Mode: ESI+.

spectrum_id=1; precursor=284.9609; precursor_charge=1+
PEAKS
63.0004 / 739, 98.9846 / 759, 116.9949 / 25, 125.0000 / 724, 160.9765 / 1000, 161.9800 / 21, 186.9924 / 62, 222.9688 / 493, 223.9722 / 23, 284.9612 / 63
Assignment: Neutral formula C6H12Cl3O4P ([M+H]+); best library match Tris(2-chloroethyl) phosphate, SMILES O=P(OCCCl)(OCCCl)OCCCl. Eluted at 3.5 min.

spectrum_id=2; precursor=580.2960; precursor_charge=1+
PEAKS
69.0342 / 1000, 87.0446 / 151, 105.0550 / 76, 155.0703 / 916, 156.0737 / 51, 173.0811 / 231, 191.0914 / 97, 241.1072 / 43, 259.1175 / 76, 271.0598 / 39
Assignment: C26H46NO13+; most likely C26H42O13 as [M+NH4]+. No structure assigned. Confidence 0.91. Eluted at 3.6 min.
Fragment ions: 69.0342 C4H5O+ | 87.0446 C4H7O2+ | 105.0550 C4H9O3+ | 155.0703 C8H11O3+ | 173.0811 C8H13O4+ | 191.0914 C8H15O5+ | 241.1072 C12H17O5+ | 259.1175 C12H19O6+
Ranked candidates for C26H42O13 [M+NH4]+: 21% CCOC(=O)CC(C)OC(=O)CC(C)OC(=O)CC(C)OC(=O)CC(C)OC(=O)CC(C)OC(=O)CC(C)O (in silico) | 79% something else

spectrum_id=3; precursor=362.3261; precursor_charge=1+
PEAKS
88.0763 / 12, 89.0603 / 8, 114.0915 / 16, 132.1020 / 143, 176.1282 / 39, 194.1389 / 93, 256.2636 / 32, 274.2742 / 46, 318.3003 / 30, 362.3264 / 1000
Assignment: C20H44NO4+; most likely C20H44NO4 as [M]+. No structure assigned. Confidence 0.96. Eluted at 3.6 min.
Fragment ions: 88.0763 C4H10NO+ | 114.0915 C6H12NO+ | 132.1020 C6H14NO2+ | 176.1282 C8H18NO3+ | 194.1389 C8H20NO4+ | 256.2636 C16H34NO+ | 274.2742 C16H36NO2+ | 318.3003 C18H40NO3+ | 362.3264 C20H44NO4+ (precursor)
Ranked candidates for C20H44NO4 [M]+: 19% CCCCCCCCCCCC[N+](CCO)(CCO)CCOCCO (in silico) | 81% something else

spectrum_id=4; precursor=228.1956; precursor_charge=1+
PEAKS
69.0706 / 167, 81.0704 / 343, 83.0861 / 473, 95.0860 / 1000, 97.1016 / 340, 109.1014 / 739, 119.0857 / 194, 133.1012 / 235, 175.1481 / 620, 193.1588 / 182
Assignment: Composition C13H26NO2+; not identified further. Class: Fatty Acyls. Confidence 1.00. Eluted at 3.6 min.
Fragment ions: 69.0706 C5H9+ | 81.0704 C6H9+ | 83.0861 C6H11+ | 95.0860 C7H11+ | 97.1016 C7H13+ | 109.1014 C8H13+ | 119.0857 C9H11+ | 133.1012 C10H13+ | 175.1481 C13H19+ | 193.1588 C13H21O+

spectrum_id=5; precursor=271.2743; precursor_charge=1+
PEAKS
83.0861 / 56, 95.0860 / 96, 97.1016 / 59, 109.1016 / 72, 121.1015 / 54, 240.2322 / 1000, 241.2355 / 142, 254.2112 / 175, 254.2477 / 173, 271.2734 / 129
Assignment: Composition C16H35N2O+; not identified further. Confidence 0.96. Eluted at 3.6 min.
Fragment ions: 83.0861 C6H11+ | 95.0860 C7H11+ | 97.1016 C7H13+ | 109.1016 C8H13+ | 121.1015 C9H13+ | 240.2322 C15H30NO+ | 254.2477 C16H32NO+ | 271.2734 C16H35N2O+ (precursor)

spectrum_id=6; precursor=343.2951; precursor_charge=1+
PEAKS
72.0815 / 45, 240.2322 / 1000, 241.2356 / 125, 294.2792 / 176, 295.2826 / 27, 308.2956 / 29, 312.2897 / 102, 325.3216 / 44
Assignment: Composition C19H39N2O3+; not identified further. Confidence 1.00. Eluted at 3.7 min.
Fragment ions: 72.0815 C4H10N+ | 240.2322 C15H30NO+

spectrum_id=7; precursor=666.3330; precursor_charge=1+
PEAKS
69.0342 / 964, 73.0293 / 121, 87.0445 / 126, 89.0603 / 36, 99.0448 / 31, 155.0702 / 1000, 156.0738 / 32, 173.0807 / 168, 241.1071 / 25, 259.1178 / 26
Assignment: C30H52NO15+; most likely C30H48O15 as [M+NH4]+. No structure assigned. Class: Carboxylic acids and derivatives. Confidence 0.94. Eluted at 3.7 min.
Fragment ions: 69.0342 C4H5O+ | 73.0293 C3H5O2+ | 87.0445 C4H7O2+ | 155.0702 C8H11O3+ | 173.0807 C8H13O4+
Ranked candidates for C30H48O15 [M+NH4]+: 17% CCOC(=O)CC(C)OC(=O)CC(C)OC(=O)CC(C)OC(=O)CC(C)OC(=O)CC(C)OC(=O)CC(C)OC(=O)CC(C)O (in silico) | 83% something else

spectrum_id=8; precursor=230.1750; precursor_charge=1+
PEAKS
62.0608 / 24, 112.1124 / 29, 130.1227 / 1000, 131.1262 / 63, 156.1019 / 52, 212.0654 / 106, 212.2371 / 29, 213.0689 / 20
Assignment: Neutral formula C12H23NO3 ([M+H]+); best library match Icaridin, SMILES CCC(C)OC(=O)N1CCCCC1CCO. Eluted at 3.7 min.
Fragment ions: 112.1124 C7H14N+ | 130.1227 C7H16NO+ | 156.1019 C8H14NO2+

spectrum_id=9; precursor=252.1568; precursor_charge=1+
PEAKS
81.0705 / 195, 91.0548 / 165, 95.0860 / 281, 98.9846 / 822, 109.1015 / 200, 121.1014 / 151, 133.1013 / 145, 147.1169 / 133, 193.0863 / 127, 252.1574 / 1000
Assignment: [M+Na]+ of C12H23NO3: Icaridin, CCC(C)OC(=O)N1CCCCC1CCO. Another ion of the same compound would help confirm this. Confidence 0.93. Eluted at 3.7 min.
Fragment ions: 81.0705 C6H9+ | 91.0548 C7H7+ | 95.0860 C7H11+ | 109.1015 C8H13+ | 121.1014 C9H13+ | 133.1013 C10H13+ | 147.1169 C11H15+ | 252.1574 C12H23NNaO3+ (precursor)

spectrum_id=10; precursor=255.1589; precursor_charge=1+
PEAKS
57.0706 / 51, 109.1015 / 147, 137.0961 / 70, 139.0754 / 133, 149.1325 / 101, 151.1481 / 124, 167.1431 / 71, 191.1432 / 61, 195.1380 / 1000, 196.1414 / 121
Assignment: Composition C14H23O4+; not identified further. Confidence 0.99. Eluted at 3.7 min.
Fragment ions: 57.0706 C4H9+ | 109.1015 C8H13+ | 137.0961 C9H13O+ | 139.0754 C8H11O2+ | 149.1325 C11H17+ | 151.1481 C11H19+ | 167.1431 C11H19O+ | 191.1432 C13H19O+ | 195.1380 C12H19O2+

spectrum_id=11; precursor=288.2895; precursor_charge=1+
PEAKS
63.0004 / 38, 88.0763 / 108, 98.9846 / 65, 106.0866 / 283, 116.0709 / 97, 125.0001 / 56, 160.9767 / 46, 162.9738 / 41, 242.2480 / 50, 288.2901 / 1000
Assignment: Composition C17H38NO2+; not identified further. Confidence 0.99. Eluted at 3.7 min.
Fragment ions: 88.0763 C4H10NO+ | 106.0866 C4H12NO2+ | 242.2480 C15H32NO+ | 288.2901 C17H38NO2+ (precursor)
Ranked candidates for C17H34O2 [M+NH4]+: 21% Methyl hexadecanoate, CCCCCCCCCCCCCCCC(=O)OC | 5% FA 17:0, CCCCCCCCCCCCCCCCC(=O)O | 74% something else

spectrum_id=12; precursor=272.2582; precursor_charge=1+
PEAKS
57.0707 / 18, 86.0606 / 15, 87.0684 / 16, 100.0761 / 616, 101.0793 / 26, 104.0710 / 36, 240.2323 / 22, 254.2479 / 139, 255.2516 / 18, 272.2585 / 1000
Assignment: C16H34NO2+; most likely C16H33NO2 as [M+H]+. No structure assigned. Confidence 0.94. Eluted at 3.7 min.
Fragment ions: 100.0761 C5H10NO+ | 104.0710 C4H10NO2+ | 254.2479 C16H32NO+ | 272.2585 C16H34NO2+ (precursor)
Ranked candidates for C16H33NO2 [M+H]+: 23% 4-dodecyl-4-oxidomorpholin-4-ium, CCCCCCCCCCCC[N+]1([O-])CCOCC1 | 77% something else

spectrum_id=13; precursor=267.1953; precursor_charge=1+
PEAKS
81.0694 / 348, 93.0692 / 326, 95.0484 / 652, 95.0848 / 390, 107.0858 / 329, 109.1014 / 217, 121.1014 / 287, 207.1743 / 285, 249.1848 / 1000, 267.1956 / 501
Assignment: Composition C16H27O3+; not identified further. Confidence 1.00. Eluted at 3.8 min.
Fragment ions: 81.0694 C6H9+ | 107.0858 C8H11+ | 109.1014 C8H13+ | 121.1014 C9H13+ | 207.1743 C14H23O+ | 249.1848 C16H25O2+ | 267.1956 C16H27O3+ (precursor)

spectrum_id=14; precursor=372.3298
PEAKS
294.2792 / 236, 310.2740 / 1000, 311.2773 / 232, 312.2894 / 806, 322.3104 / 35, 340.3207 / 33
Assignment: Not annotated. Eluted at 3.8 min.

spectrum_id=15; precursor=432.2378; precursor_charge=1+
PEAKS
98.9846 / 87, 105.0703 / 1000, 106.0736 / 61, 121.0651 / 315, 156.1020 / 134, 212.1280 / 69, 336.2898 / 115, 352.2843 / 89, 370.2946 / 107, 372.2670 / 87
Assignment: C24H34NO6+; most likely C24H30O6 as [M+NH4]+. No structure assigned. Confidence 0.91. Eluted at 3.8 min.
Fragment ions: 105.0703 C8H9+ | 121.0651 C8H9O+ | 156.1020 C8H14NO2+ | 212.1280 C11H18NO3+

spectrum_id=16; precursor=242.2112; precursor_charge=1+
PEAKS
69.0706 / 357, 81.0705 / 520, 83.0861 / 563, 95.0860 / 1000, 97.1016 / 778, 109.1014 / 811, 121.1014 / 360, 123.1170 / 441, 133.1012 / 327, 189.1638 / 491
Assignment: Composition C14H28NO2+; not identified further. Confidence 1.00. Eluted at 3.8 min.
Fragment ions: 69.0706 C5H9+ | 81.0705 C6H9+ | 83.0861 C6H11+ | 95.0860 C7H11+ | 97.1016 C7H13+ | 109.1014 C8H13+ | 121.1014 C9H13+ | 123.1170 C9H15+ | 133.1012 C10H13+ | 189.1638 C14H21+

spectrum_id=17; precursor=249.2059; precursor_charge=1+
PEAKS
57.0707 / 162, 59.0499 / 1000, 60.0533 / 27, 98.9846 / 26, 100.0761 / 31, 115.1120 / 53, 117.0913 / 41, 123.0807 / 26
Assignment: C13H29O4+; most likely C13H28O4 as [M+H]+. No structure assigned. Class: Organooxygen compounds. Confidence 0.97. Eluted at 3.8 min.
Fragment ions: 57.0707 C4H9+ | 59.0499 C3H7O+ | 115.1120 C7H15O+ | 117.0913 C6H13O2+
Ranked candidates for C13H28O4 [M+H]+: 11% Tri(propylene glycol) butyl ether, CCCCOCC(C)OCC(C)OCC(C)O | 4% 2-[2-(2-butoxypropoxy)propoxy]propan-1-ol, CCCCOC(C)COC(C)COC(C)CO | 3% 3-[3-(3-butoxypropoxy)propoxy]propan-1-ol, CCCCOCCCOCCCOCCCO | 82% something else

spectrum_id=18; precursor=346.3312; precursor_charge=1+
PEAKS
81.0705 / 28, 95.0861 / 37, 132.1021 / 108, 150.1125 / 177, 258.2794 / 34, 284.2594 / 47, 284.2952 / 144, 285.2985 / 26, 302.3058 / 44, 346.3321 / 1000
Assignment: Composition C20H44NO3+; not identified further. Confidence 0.96. Eluted at 3.9 min.
Fragment ions: 81.0705 C6H9+ | 95.0861 C7H11+ | 132.1021 C6H14NO2+ | 150.1125 C6H16NO3+ | 258.2794 C16H36NO+ | 284.2594 C17H34NO2+ | 284.2952 C18H38NO+ | 302.3058 C18H40NO2+ | 346.3321 C20H44NO3+ (precursor)
Ranked candidates: 48% tris(2-hydroxyethyl)-tetradecylazanium, CCCCCCCCCCCCCC[N+](CCO)(CCO)CCO as [M]+ | 10% 2-[2-(2-hydroxyethoxy)ethyl-tetradecylamino]ethanol, CCCCCCCCCCCCCCN(CCO)CCOCCO as [M+H]+ | 42% something else

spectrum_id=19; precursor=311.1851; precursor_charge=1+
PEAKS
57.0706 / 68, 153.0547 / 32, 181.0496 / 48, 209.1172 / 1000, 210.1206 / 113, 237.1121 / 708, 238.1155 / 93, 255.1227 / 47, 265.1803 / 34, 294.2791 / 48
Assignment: Tentative composition C17H27O5+. Confidence 0.83. Eluted at 3.9 min.
Fragment ions: 57.0706 C4H9+ | 181.0496 C9H9O4+ | 209.1172 C12H17O3+ | 237.1121 C13H17O4+ | 255.1227 C13H19O5+

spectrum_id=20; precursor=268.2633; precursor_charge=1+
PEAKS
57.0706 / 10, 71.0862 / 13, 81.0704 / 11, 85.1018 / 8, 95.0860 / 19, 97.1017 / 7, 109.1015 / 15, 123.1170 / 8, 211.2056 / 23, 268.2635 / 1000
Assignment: Composition C17H34NO+; not identified further. Confidence 0.99. Eluted at 3.9 min.
Fragment ions: 57.0706 C4H9+ | 71.0862 C5H11+ | 81.0704 C6H9+ | 85.1018 C6H13+ | 95.0860 C7H11+ | 97.1017 C7H13+ | 109.1015 C8H13+ | 123.1170 C9H15+ | 211.2056 C14H27O+ | 268.2635 C17H34NO+ (precursor)

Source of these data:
Source: Mus musculus
Instrument: Q Exactive Plus
Strain: Neuro-2a
Treatment: acetamiprid
Material: cells
Dataset: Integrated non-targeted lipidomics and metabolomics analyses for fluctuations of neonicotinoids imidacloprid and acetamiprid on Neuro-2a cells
